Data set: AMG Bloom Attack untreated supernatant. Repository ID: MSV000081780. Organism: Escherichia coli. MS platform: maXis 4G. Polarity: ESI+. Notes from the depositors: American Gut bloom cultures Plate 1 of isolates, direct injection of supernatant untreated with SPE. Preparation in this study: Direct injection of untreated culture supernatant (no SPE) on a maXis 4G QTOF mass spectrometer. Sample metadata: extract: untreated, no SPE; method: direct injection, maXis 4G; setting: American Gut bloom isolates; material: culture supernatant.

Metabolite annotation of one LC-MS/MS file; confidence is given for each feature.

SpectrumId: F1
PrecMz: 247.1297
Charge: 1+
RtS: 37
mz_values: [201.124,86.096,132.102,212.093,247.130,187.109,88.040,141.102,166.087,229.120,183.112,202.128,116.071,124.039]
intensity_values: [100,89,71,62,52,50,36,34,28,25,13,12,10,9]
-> Ion formula C10H19N2O5+; adduct and structure open. May be an in-source fragment. Estimated probability 1.00.
Peaks: m/z 247.130 precursor; m/z 229.120 C10H17N2O4+ loss of H2O; m/z 212.093 C10H14NO4+ loss of H2O + NH3; m/z 201.124 C9H17N2O3+ loss of CH2O2; m/z 187.109 C8H15N2O3+ loss of C2H4O2; m/z 183.112 C9H15N2O2+ loss of CH2O2 + H2O; m/z 166.087 C9H12NO2+ loss of CH7NO3; m/z 141.102 C7H13N2O+ loss of C3H6O4; m/z 132.102 C6H14NO2+ loss of C4H5NO3; m/z 124.039 C6H6NO2+ loss of C4H13NO3; m/z 116.071 C5H10NO2+ loss of C5H9NO3; m/z 88.040 C3H6NO2+ loss of C7H13NO3; m/z 86.096 C5H12N+ loss of C5H7NO5

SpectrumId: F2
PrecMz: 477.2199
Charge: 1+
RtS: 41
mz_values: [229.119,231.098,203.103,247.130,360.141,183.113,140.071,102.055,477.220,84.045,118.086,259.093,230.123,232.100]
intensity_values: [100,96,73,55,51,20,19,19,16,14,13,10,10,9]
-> Ion C19H33N4O10+, likely [M+H]+ of C19H32N4O10; structure open. Likely class: Polypeptides. Estimated probability 0.96.
Possible structures for C19H32N4O10 [M+H]+ (probability): CC(C)C(NC(=O)C(CCC(=O)O)NC(=O)C(CCC(=O)O)NC(=O)C(N)C(C)O)C(=O)O (in silico), p=16%; something else, p=84%
Peaks: m/z 477.220 precursor; m/z 360.141 C14H22N3O8+ loss of C5H11NO2; m/z 259.093 C10H15N2O6+; m/z 247.130 C10H19N2O5+; m/z 231.098 C9H15N2O5+; m/z 229.119 C10H17N2O4+; m/z 203.103 C8H15N2O4+; m/z 183.113 C9H15N2O2+; m/z 140.071 C7H10NO2+; m/z 118.086 C5H12NO2+; m/z 102.055 C4H8NO2+; m/z 84.045 C4H6NO+

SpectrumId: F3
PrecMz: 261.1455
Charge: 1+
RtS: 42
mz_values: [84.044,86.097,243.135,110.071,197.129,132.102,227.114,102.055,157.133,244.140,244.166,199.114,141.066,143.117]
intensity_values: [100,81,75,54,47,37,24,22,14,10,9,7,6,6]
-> Ion C11H21N2O5+, likely [M+H]+ of C11H20N2O5; structure open. Estimated probability 0.94.
Possible structures for C11H20N2O5 [M+H]+ (probability): glutamylisoleucine, CCC(C)C(NC(=O)C(N)CCC(=O)O)C(=O)O, p=43%; Glu-Leu, CC(C)CC(NC(=O)C(N)CCC(=O)O)C(=O)O, p=3%; gamma-Glu-Ile, CCC(C)C(NC(=O)CCC(N)C(=O)O)C(=O)O, p=3%; something else, p=51%
Peaks: m/z 243.135 C11H19N2O4+ loss of H2O; m/z 227.114 C11H17NO4+•; m/z 197.129 C10H17N2O2+ loss of CH2O2 + H2O; m/z 157.133 C8H17N2O+ loss of C3H4O4; m/z 141.066 C6H9N2O2+ loss of C5H12O3; m/z 132.102 C6H14NO2+ loss of C5H7NO3; m/z 102.055 C4H8NO2+ loss of C7H13NO3; m/z 86.097 C5H12N+ loss of C6H9NO5; m/z 84.044 C4H6NO+ loss of C7H15NO4

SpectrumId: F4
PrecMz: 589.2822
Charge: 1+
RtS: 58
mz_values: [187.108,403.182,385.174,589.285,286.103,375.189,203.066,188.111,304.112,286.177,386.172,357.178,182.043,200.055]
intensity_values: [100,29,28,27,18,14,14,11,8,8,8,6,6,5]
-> Ion C24H41N6O11+, likely [M+H]+ of C24H40N6O11; structure open. Estimated probability 0.90.
Possible structures for C24H40N6O11 [M+H]+ (probability): CC(NC(=O)C1CCCN1C(=O)C(NC(=O)C(NC(=O)C(CC(=O)O)NC(=O)C(N)CO)C(C)O)C(C)C)C(=O)O (in silico), p=11%; something else, p=89%
Peaks: m/z 589.285 precursor; m/z 403.182 C16H27N4O8+ loss of C8H14N2O3; m/z 286.177 C13H24N3O4+; m/z 286.103 C11H16N3O6+; m/z 203.066 C7H11N2O5+; m/z 200.055 C8H10NO5+; m/z 187.108 C8H15N2O3+

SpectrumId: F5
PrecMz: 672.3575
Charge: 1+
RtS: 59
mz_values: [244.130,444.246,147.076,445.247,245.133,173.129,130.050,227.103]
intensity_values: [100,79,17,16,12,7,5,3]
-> Ion C29H50N7O11+, likely [M+H]+ of C29H49N7O11; structure open. Estimated probability 0.90.
Peaks: m/z 173.129 C8H17N2O2+; m/z 147.076 C5H11N2O3+; m/z 130.050 C5H8NO3+

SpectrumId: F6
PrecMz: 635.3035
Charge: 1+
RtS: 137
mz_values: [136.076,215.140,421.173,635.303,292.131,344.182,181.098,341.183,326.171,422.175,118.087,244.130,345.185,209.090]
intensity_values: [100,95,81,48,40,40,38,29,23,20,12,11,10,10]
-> Ion C29H43N6O10+, likely [M+H]+ of C29H42N6O10; structure open. Estimated probability 0.97.
Possible structures for C29H42N6O10 [M+H]+ (probability): CC(C)C(NC(=O)C1CCCN1C(=O)C(CCC(=O)O)NC(=O)C(CCC(N)=O)NC(=O)C(N)Cc1ccc(O)cc1)C(=O)O (in silico), p=23%; something else, p=77%
Peaks: m/z 635.303 precursor; m/z 421.173 C19H25N4O7+; m/z 344.182 C15H26N3O6+; m/z 326.171 C15H24N3O5+; m/z 292.131 C14H18N3O4+; m/z 244.130 C10H18N3O4+; m/z 215.140 C10H19N2O3+; m/z 181.098 C9H13N2O2+; m/z 136.076 C8H10NO+; m/z 118.087 C5H12NO2+

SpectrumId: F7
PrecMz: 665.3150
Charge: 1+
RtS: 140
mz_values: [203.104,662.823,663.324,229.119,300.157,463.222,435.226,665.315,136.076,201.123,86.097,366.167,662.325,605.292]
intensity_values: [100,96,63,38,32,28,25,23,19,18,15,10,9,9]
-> Ion C30H45N6O11+, likely [M+H]+ of C30H44N6O11; structure open. Estimated probability 0.93.
Peaks: m/z 665.315 precursor; m/z 605.292 C28H41N6O9+ loss of C2H4O2; m/z 366.167 C17H24N3O6+; m/z 300.157 C13H22N3O5+; m/z 201.123 C9H17N2O3+; m/z 136.076 C8H10NO+; m/z 86.097 C5H12N+

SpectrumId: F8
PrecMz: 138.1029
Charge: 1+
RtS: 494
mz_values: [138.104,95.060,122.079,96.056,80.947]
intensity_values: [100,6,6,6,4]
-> Ion C7H12N3+, likely [M+H]+ of C7H11N3; structure open. Estimated probability 0.98.
Possible structures for C7H11N3 [M+H]+ (probability): Isaxonine, CC(C)Nc1ncccn1, p=39%; 2-prop-2-enyl-2H-pyrimidin-1-amine, C=CCC1N=CC=CN1N, p=14%; 4-methyl-4,5,6,7-tetrahydro-1H-pyrazolo[5,4-b]pyridine, CC1CCNc2[nH]ncc21, p=6%; something else, p=41%
Peaks: m/z 138.104 precursor; m/z 96.056 C4H6N3+ loss of C3H6; m/z 95.060 C5H7N2+ loss of C2H5N

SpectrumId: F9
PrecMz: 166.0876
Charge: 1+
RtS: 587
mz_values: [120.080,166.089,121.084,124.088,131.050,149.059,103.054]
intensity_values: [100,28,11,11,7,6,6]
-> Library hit: Phenylalanine; C9H11NO2; [M+H]+; NC(Cc1ccccc1)C(=O)O. Regioisomers cannot be ruled out by MS2.
Peaks: m/z 149.059 C9H9O2+ loss of NH3; m/z 131.050 C9H7O+ loss of H2O + NH3; m/z 120.080 C8H10N+ loss of CH2O2; m/z 103.054 C8H7+ loss of CH5NO2
